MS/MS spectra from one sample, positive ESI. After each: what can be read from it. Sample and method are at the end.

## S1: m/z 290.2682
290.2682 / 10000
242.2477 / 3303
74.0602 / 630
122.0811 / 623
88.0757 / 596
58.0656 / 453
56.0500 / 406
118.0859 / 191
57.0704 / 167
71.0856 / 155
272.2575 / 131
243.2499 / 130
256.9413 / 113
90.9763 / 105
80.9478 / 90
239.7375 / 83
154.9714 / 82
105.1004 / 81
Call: C16H36NO3+; most likely C16H35NO3 as [M+H]+. No structure assigned. Class: Organonitrogen compounds. tR 303 s.
Fragment ions: m/z 290.2682 precursor | m/z 242.2477 C15H32NO+ (loss of CH4O2) | m/z 122.0811 C4H12NO3+ (loss of C12H24) | m/z 118.0859 C5H12NO2+ (loss of C11H24O) | m/z 88.0757 C4H10NO+ | m/z 74.0602 C3H8NO+ | m/z 71.0856 C5H11+ | m/z 58.0656 C3H8N+ | m/z 57.0704 C4H9+ | m/z 56.0500 C3H6N+
Ranked candidates for C16H35NO3 [M+H]+: N,N-bis(2-hydroxyethyl)dodecan-1-amine oxide, CCCCCCCCCCCC[N+]([O-])(CCO)CCO, p=0.49 | something else, p=0.51

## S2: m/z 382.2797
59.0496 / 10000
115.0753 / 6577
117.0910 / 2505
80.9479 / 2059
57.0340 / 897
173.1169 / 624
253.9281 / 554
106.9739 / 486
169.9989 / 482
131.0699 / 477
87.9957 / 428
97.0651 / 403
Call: C18H40NO7+; most likely C18H36O7 as [M+NH4]+. No structure assigned. Class: Organooxygen compounds. tR 233 s.
Fragment ions: m/z 173.1169 C9H17O3+ | m/z 131.0699 C6H11O3+ | m/z 117.0910 C6H13O2+ | m/z 115.0753 C6H11O2+ | m/z 97.0651 C6H9O+ | m/z 59.0496 C3H7O+ | m/z 57.0340 C3H5O+

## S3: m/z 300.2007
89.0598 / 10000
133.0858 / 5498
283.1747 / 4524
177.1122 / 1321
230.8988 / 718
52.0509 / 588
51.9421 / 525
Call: [M+NH4]+ of C12H26O7: Hexaethylene glycol, OCCOCCOCCOCCOCCOCCO. Class: Organooxygen compounds. tR 134 s.
Fragment ions: m/z 283.1747 C12H27O7+ (loss of NH3) | m/z 133.0858 C6H13O3+ from *CCOCCOCCO | m/z 89.0598 C4H9O2+ from *CCOCCO
Ranked candidates for C12H26O7 [M+NH4]+: Hexaethylene glycol, OCCOCCOCCOCCOCCOCCO, p=0.93 | something else, p=0.07

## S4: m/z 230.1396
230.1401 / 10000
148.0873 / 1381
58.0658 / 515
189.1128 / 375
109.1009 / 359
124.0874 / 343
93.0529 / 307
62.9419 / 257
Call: The ion is C12H16N5+. tR 327 s.
Fragment ions: m/z 230.1401 precursor | m/z 189.1128 C10H13N4+ (loss of C2H3N) | m/z 148.0873 C8H10N3+ (loss of C4H6N2) | m/z 124.0874 C6H10N3+ (loss of C6H6N2) | m/z 109.1009 C8H13+ (loss of C4H3N5) | m/z 58.0658 C3H8N+ (loss of C9H8N4)

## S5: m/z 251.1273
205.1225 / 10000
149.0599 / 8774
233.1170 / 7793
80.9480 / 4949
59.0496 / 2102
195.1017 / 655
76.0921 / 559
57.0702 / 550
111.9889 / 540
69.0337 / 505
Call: C14H19O4+; most likely C14H18O4 as [M+H]+. No structure assigned. Class: Organooxygen compounds. tR 273 s.
Fragment ions: m/z 233.1170 C14H17O3+ (loss of H2O) | m/z 205.1225 C13H17O2+ (loss of CH2O2) | m/z 195.1017 C11H15O3+ (loss of C3H4O) | m/z 149.0599 C9H9O2+ (loss of C5H10O2) | m/z 69.0337 C4H5O+ (loss of C10H14O3) | m/z 59.0496 C3H7O+ (loss of C11H12O3) | m/z 57.0702 C4H9+ (loss of C10H10O4)
Ranked candidates for C14H18O4 [M+H]+: 5-(4-ethoxyphenyl)-3-methyl-5-oxopentanoic acid, CCOc1ccc(C(=O)CC(C)CC(=O)O)cc1, p=0.22 | 6-(4-ethoxyphenyl)-6-oxohexanoic acid, CCOc1ccc(C(=O)CCCCC(=O)O)cc1, p=0.17 | something else, p=0.61

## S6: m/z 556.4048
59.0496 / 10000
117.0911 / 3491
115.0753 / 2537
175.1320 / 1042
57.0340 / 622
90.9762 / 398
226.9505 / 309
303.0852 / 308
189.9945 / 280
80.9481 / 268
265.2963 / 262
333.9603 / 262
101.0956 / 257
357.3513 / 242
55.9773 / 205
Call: C27H58NO10+; most likely C27H54O10 as [M+NH4]+. No structure assigned. Class: Organooxygen compounds. tR 302 s.
Fragment ions: m/z 175.1320 C9H19O3+ | m/z 117.0911 C6H13O2+ | m/z 115.0753 C6H11O2+ | m/z 59.0496 C3H7O+ | m/z 57.0340 C3H5O+
Ranked candidates for C27H54O10 [M+NH4]+: CC(O)COC(C)COC(C)COC(C)COC(C)COC(C)COC(C)COC(C)COCC1CO1 (in silico), p=0.11 | CC(CO)OCC(C)OCC(C)OCC(C)OCC(C)OCC(C)OCC(C)OCC(C)OCC1CO1 (in silico), p=0.03 | something else, p=0.86

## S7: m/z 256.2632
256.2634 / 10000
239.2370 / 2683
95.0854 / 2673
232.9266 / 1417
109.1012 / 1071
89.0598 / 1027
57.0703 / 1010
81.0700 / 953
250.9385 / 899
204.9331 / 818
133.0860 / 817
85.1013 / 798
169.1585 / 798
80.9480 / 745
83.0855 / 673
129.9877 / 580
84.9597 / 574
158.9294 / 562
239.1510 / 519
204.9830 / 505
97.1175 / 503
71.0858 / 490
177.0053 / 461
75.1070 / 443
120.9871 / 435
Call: The ion is C16H34NO+. tR 318 s.
Fragment ions: m/z 256.2634 precursor | m/z 239.2370 C16H31O+ (loss of NH3) | m/z 169.1585 C11H21O+ (loss of C5H13N) | m/z 109.1012 C8H13+ (loss of C8H21NO) | m/z 95.0854 C7H11+ (loss of C9H23NO) | m/z 85.1013 C6H13+ (loss of C10H21NO) | m/z 83.0855 C6H11+ (loss of C10H23NO) | m/z 81.0700 C6H9+ (loss of C10H25NO) | m/z 71.0858 C5H11+ (loss of C11H23NO) | m/z 57.0703 C4H9+ (loss of C12H25NO)

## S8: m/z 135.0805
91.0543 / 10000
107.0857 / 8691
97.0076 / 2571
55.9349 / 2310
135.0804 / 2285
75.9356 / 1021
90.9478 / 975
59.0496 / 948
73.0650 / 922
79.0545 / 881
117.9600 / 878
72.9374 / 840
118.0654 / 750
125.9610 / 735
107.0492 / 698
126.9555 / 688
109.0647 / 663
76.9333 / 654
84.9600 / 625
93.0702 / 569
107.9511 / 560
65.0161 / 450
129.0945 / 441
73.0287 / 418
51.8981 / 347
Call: The ion is C9H11O+. tR 13 s.
Fragment ions: m/z 135.0804 precursor | m/z 109.0647 C7H9O+ (loss of C2H2) | m/z 107.0857 C8H11+ (loss of CO) | m/z 107.0492 C7H7O+ (loss of C2H4) | m/z 93.0702 C7H9+ (loss of C2H2O) | m/z 91.0543 C7H7+ (loss of C2H4O) | m/z 79.0545 C6H7+ (loss of C3H4O) | m/z 59.0496 C3H7O+ (loss of C6H4)

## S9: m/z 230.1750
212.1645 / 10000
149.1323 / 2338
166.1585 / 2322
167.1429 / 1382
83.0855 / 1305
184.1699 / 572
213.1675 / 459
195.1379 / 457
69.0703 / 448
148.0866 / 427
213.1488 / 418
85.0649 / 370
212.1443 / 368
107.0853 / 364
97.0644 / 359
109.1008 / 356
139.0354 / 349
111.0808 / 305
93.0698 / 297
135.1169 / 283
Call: C12H24NO3+; most likely C12H23NO3 as [M+H]+. No structure assigned. Class: Fatty Acyls. tR 239 s.
Fragment ions: m/z 213.1488 C12H21O3+ (loss of NH3) | m/z 212.1645 C12H22NO2+ (loss of H2O) | m/z 195.1379 C12H19O2+ (loss of H2O + NH3) | m/z 184.1699 C11H22NO+ (loss of CH2O2) | m/z 167.1429 C11H19O+ (loss of CH5NO2) | m/z 166.1585 C11H20N+ (loss of CH2O2 + H2O) | m/z 149.1323 C11H17+ (loss of CH7NO3) | m/z 83.0855 C6H11+ (loss of C6H13NO3) | m/z 69.0703 C5H9+ (loss of C7H15NO3)
Ranked candidates for C12H23NO3 [M+H]+: 12-amino-12-oxododecanoic acid, NC(=O)CCCCCCCCCCC(=O)O (in silico), p=0.21 | something else, p=0.79

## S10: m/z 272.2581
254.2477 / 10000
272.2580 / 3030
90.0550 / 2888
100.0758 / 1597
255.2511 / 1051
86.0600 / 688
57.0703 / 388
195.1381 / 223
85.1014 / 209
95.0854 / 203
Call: C16H34NO2+; most likely C16H33NO2 as [M+H]+. No structure assigned. tR 305 s.
Fragment ions: m/z 272.2580 precursor | m/z 254.2477 C16H32NO+ (loss of H2O) | m/z 100.0758 C5H10NO+ (loss of C11H24O) | m/z 90.0550 C3H8NO2+ (loss of C13H26) | m/z 86.0600 C4H8NO+ (loss of C12H26O)
Ranked candidates for C16H33NO2 [M+H]+: CCCCCCCCCCCCN1CCOC(O)C1 (in silico), p=0.11 | something else, p=0.89

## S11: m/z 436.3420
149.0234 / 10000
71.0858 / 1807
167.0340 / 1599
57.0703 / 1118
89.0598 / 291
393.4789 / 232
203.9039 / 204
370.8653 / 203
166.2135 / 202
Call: C26H46NO4+; most likely C26H42O4 as [M+NH4]+. No structure assigned. Class: Benzene and substituted derivatives. tR 159 s.
Fragment ions: m/z 167.0340 C8H7O4+ | m/z 149.0234 C8H5O3+ | m/z 71.0858 C5H11+ | m/z 57.0703 C4H9+

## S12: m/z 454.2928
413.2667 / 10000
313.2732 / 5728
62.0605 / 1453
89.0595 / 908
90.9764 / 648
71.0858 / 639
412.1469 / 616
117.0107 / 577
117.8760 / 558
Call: The ion is C21H45NO7P+. Class: Glycerophospholipids. tR 370 s.
Fragment ions: m/z 413.2667 C19H42O7P+ (loss of C2H3N) | m/z 313.2732 C19H37O3+ (loss of C2H8NO4P) | m/z 89.0595 C4H9O2+ | m/z 71.0858 C5H11+ | m/z 62.0605 C2H8NO+

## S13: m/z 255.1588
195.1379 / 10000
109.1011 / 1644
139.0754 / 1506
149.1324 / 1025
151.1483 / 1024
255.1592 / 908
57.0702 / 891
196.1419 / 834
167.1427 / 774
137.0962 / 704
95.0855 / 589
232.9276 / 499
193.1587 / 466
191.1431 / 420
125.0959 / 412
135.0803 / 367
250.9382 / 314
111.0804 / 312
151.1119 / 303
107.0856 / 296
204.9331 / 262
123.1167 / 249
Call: The ion is C14H23O4+. tR 283 s.
Fragment ions: m/z 255.1592 precursor | m/z 195.1379 C12H19O2+ (loss of C2H4O2) | m/z 193.1587 C13H21O+ (loss of CH2O3) | m/z 191.1431 C13H19O+ (loss of CH2O2 + H2O) | m/z 167.1427 C11H19O+ (loss of C3H4O3) | m/z 151.1483 C11H19+ (loss of C3H4O4) | m/z 149.1324 C11H17+ (loss of C3H6O4) | m/z 139.0754 C8H11O2+ (loss of C6H12O2) | m/z 137.0962 C9H13O+ (loss of C5H10O3) | m/z 125.0959 C8H13O+ (loss of C6H10O3) | m/z 109.1011 C8H13+ (loss of C6H10O4) | m/z 95.0855 C7H11+ (loss of C7H12O4) | m/z 57.0702 C4H9+ (loss of C10H14O4)

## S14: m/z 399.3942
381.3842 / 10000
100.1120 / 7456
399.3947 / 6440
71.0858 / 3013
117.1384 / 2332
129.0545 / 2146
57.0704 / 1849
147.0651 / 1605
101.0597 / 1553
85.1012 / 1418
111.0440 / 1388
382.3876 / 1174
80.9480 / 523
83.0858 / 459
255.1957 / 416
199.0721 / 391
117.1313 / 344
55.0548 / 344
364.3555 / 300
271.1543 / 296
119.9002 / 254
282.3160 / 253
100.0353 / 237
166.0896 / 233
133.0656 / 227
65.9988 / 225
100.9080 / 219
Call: C24H51N2O2+; most likely C24H50N2O2 as [M+H]+. No structure assigned. Class: Fatty Acyls. tR 326 s.
Fragment ions: m/z 399.3947 precursor | m/z 381.3842 C24H49N2O+ (loss of H2O) | m/z 117.1384 C6H17N2+ | m/z 111.0440 C6H7O2+ | m/z 101.0597 C5H9O2+ | m/z 100.1120 C6H14N+ | m/z 85.1012 C6H13+ | m/z 83.0858 C6H11+ | m/z 71.0858 C5H11+ | m/z 57.0704 C4H9+
Ranked candidates for C24H50N2O2 [M+H]+: N-(6-aminohexyl)-12-hydroxyoctadecanamide, CCCCCCC(O)CCCCCCCCCCC(=O)NCCCCCCN, p=0.30 | CCCCCCCCCCCCCCCC(O)CC(=O)NCCCCCCN (in silico), p=0.04 | CCCCCCCCC(O)CCCCCCCCC(=O)NCCCCCCN (in silico), p=0.03 | something else, p=0.63

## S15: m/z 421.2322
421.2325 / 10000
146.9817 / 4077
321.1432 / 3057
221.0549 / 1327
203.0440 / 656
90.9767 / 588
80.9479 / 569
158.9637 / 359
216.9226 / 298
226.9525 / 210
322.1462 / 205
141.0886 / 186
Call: C18H39NaO7P+; most likely C18H39O7P as [M+Na]+. No structure assigned. Class: Organic phosphoric acids and derivatives. tR 387 s.
Fragment ions: m/z 421.2325 precursor | m/z 321.1432 C12H27NaO6P+ (loss of C6H12O) | m/z 221.0549 C6H15NaO5P+ | m/z 203.0440 C6H13NaO4P+ | m/z 146.9817 C2H5NaO4P+ | m/z 141.0886 C6H14NaO2+
Ranked candidates for C18H39O7P [M+Na]+: Tri(butoxyethyl)phosphate, CCCCOCCOP(=O)(OCCOCCCC)OCCOCCCC, p=0.17 | something else, p=0.83

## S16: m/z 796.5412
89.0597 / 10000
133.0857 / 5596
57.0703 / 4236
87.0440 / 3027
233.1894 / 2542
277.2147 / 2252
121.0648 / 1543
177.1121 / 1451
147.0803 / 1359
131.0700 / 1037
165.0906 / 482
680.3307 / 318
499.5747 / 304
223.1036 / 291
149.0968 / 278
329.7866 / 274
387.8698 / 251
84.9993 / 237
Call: C40H78NO14+; most likely C40H74O14 as [M+NH4]+. No structure assigned. Class: Benzene and substituted derivatives. tR 379 s.
Fragment ions: m/z 277.2147 C18H29O2+ | m/z 233.1894 C16H25O+ | m/z 177.1121 C8H17O4+ | m/z 165.0906 C10H13O2+ | m/z 147.0803 C10H11O+ | m/z 133.0857 C6H13O3+ | m/z 131.0700 C6H11O3+ | m/z 121.0648 C8H9O+ | m/z 89.0597 C4H9O2+ | m/z 87.0440 C4H7O2+ | m/z 57.0703 C4H9+
Ranked candidates for C40H74O14 [M+NH4]+: Triton X-100.13, CC(C)(C)CC(C)(C)c1ccc(OCCOCCOCCOCCOCCOCCOCCOCCOCCOCCOCCOCCOCCO)cc1, p=0.48 | CCCCCCCCc1ccc(OCCOCCOCCOCCOCCOCCOCCOCCOCCOCCOCCOCCOCCO)cc1, p=0.15 | something else, p=0.37

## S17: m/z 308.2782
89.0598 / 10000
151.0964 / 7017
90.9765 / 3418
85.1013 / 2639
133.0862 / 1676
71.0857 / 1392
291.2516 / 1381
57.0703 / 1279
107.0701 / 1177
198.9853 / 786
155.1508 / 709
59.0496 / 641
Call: C16H38NO4+; most likely C16H34O4 as [M+NH4]+. No structure assigned. Class: Organooxygen compounds. tR 374 s.
Fragment ions: m/z 291.2516 C16H35O4+ (loss of NH3) | m/z 151.0964 C6H15O4+ (loss of C10H23N) | m/z 107.0701 C4H11O3+ | m/z 85.1013 C6H13+ | m/z 71.0857 C5H11+ | m/z 59.0496 C3H7O+ | m/z 57.0703 C4H9+
Ranked candidates for C16H34O4 [M+NH4]+: 2-[2-(2-decoxyethoxy)ethoxy]ethanol, CCCCCCCCCCOCCOCCOCCO, p=0.49 | 2-[2-[2-(8-methylnonoxy)ethoxy]ethoxy]ethanol, CC(C)CCCCCCCOCCOCCOCCO, p=0.14 | 2-[2-[2-(3-methylnonoxy)ethoxy]ethoxy]ethanol, CCCCCCC(C)CCOCCOCCOCCO, p=0.06 | 2-[2-[2-(7-methylnonoxy)ethoxy]ethoxy]ethanol, CCC(C)CCCCCCOCCOCCOCCO, p=0.04 | something else, p=0.27

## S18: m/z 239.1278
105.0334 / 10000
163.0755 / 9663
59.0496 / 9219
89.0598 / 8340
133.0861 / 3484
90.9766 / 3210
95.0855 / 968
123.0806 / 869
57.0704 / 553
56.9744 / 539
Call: C13H19O4+; most likely C13H18O4 as [M+H]+. No structure assigned. tR 260 s.
Fragment ions: m/z 163.0755 C10H11O2+ (loss of C3H8O2) | m/z 133.0861 C6H13O3+ (loss of C7H6O) | m/z 123.0806 C8H11O+ (loss of C5H8O3) | m/z 105.0334 C7H5O+ (loss of C6H14O3) | m/z 95.0855 C7H11+ (loss of C6H8O4) | m/z 89.0598 C4H9O2+ (loss of C9H10O2) | m/z 59.0496 C3H7O+ (loss of C10H12O3) | m/z 57.0704 C4H9+ (loss of C9H10O4)
Ranked candidates for C13H18O4 [M+H]+: 2-[2-(2-methoxyethoxy)ethoxy]-1-phenylethanone, COCCOCCOCC(=O)c1ccccc1, p=0.14 | 1-(2-hydroxypropoxy)propan-2-yl benzoate, CC(O)COCC(C)OC(=O)c1ccccc1, p=0.09 | something else, p=0.77

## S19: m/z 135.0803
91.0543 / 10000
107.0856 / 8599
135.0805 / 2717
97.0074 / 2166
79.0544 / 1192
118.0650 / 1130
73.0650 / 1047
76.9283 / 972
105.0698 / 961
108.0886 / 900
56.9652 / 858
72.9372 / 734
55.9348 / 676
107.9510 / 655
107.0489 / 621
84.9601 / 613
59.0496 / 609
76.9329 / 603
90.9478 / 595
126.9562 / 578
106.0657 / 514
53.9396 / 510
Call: The ion is C9H11O+. tR 61 s.
Fragment ions: m/z 135.0805 precursor | m/z 107.0856 C8H11+ (loss of CO) | m/z 107.0489 C7H7O+ (loss of C2H4) | m/z 105.0698 C8H9+ (loss of CH2O) | m/z 91.0543 C7H7+ (loss of C2H4O) | m/z 79.0544 C6H7+ (loss of C3H4O) | m/z 59.0496 C3H7O+ (loss of C6H4)

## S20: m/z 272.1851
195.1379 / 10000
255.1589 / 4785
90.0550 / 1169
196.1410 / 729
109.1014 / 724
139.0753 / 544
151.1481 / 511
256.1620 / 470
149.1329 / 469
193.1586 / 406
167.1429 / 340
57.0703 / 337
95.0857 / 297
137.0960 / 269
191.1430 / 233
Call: The ion is C14H26NO4+. tR 283 s.
Fragment ions: m/z 255.1589 C14H23O4+ (loss of NH3) | m/z 195.1379 C12H19O2+ (loss of C2H7NO2) | m/z 193.1586 C13H21O+ (loss of CH5NO3) | m/z 151.1481 C11H19+ (loss of C3H7NO4) | m/z 149.1329 C11H17+ (loss of C3H9NO4) | m/z 139.0753 C8H11O2+ (loss of C6H15NO2) | m/z 109.1014 C8H13+ (loss of C6H13NO4)

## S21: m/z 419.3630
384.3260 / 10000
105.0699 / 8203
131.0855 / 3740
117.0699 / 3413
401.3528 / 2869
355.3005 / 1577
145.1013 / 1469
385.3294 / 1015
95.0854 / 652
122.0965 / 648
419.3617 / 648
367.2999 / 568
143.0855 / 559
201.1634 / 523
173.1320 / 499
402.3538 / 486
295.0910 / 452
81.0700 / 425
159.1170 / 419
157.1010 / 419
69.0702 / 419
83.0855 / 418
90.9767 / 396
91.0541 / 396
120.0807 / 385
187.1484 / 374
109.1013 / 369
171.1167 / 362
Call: C26H47N2O2+; most likely C26H46N2O2 as [M+H]+. No structure assigned. tR 330 s.
Fragment ions: m/z 419.3617 precursor | m/z 401.3528 C26H45N2O+ (loss of H2O) | m/z 384.3260 C26H42NO+ (loss of H2O + NH3) | m/z 355.3005 C25H39O+ (loss of CH8N2O) | m/z 201.1634 C15H21+ | m/z 173.1320 C13H17+ | m/z 159.1170 C12H15+ | m/z 157.1010 C12H13+ | m/z 145.1013 C11H13+ | m/z 143.0855 C11H11+ | m/z 131.0855 C10H11+ | m/z 122.0965 C8H12N+ | m/z 117.0699 C9H9+ | m/z 105.0699 C8H9+ | m/z 95.0854 C7H11+ | m/z 83.0855 C6H11+ | m/z 81.0700 C6H9+ | m/z 69.0702 C5H9+

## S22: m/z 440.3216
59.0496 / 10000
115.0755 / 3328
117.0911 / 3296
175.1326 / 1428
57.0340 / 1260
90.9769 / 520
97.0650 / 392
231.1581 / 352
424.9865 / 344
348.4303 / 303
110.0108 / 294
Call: C21H46NO8+; most likely C21H42O8 as [M+NH4]+. No structure assigned. Class: Organooxygen compounds. tR 258 s.
Fragment ions: m/z 175.1326 C9H19O3+ | m/z 117.0911 C6H13O2+ | m/z 115.0755 C6H11O2+ | m/z 59.0496 C3H7O+ | m/z 57.0340 C3H5O+
Ranked candidates for C21H42O8 [M+NH4]+: CC(O)COC(C)COC(C)COC(C)COC(C)COC(C)COCC1CO1 (in silico), p=0.10 | CC(=O)COC(C)COC(C)COC(C)COC(C)COC(C)COC(C)CO (in silico), p=0.03 | something else, p=0.87

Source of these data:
MS platform: Q Exactive
Study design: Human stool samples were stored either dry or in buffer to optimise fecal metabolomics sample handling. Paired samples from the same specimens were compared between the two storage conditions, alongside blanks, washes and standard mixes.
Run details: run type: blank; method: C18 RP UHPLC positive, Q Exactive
Data set: Neurogerm Core buffer-stored samples.
Repository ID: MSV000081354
